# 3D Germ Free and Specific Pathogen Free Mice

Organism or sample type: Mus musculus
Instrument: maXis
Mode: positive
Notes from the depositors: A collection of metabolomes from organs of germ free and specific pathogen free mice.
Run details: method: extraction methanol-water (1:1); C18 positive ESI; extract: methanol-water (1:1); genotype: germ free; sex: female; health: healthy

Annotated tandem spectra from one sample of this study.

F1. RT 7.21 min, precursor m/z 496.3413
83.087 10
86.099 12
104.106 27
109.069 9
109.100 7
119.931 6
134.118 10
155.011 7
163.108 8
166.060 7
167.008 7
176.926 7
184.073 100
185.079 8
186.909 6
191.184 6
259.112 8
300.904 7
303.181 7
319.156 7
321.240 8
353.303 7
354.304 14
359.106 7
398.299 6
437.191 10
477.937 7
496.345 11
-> Lipid: LPC 16:0 (C24H50NO7P, [M+H]+).
Assigned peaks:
496.345 precursor
353.303 C22H41O3+
184.073 C5H15NO4P+
155.011 C3H8O5P+
134.118 C6H16NO2+
104.106 C5H14NO+

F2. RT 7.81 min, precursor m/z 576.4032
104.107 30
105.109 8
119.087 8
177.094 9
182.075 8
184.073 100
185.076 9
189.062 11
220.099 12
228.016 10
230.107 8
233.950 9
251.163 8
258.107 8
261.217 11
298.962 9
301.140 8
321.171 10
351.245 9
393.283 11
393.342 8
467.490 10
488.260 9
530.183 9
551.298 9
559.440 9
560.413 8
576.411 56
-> lysophosphatidylcholine; LPC 22:2; C30H58NO7P; [M+H]+. Double-bond position and branching are not determined.
Assigned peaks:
301.140 C11H26O7P+
251.163 C15H23O3+
184.073 C5H15NO4P+
104.107 C5H14NO+

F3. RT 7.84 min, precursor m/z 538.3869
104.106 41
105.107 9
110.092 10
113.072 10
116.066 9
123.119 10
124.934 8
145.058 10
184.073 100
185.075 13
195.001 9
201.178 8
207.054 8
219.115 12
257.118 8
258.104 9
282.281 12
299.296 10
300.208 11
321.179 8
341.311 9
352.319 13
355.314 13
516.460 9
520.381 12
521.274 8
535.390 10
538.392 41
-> Level 3: LPC 19:0 | C27H56NO7P | [M+H]+.
Assigned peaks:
538.392 precursor
352.319 C22H42NO2+
299.296 C19H39O2+
282.281 C18H36NO+
219.115 C10H20O3P+
184.073 C5H15NO4P+

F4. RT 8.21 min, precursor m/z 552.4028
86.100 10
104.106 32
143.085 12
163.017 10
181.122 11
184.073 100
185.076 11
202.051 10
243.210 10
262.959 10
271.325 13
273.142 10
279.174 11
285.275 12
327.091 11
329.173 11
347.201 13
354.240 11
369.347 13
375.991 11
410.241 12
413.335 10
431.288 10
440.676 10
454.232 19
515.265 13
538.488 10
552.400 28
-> lysophosphatidylcholine; LPC 20:0; C28H58NO7P; [M+H]+.
Assigned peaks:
552.400 precursor
354.240 C16H37NO5P+
329.173 C13H30O7P+
279.174 C20H23O+
243.210 C18H27+
184.073 C5H15NO4P+
181.122 C11H17O2+
143.085 C11H11+
104.106 C5H14NO+
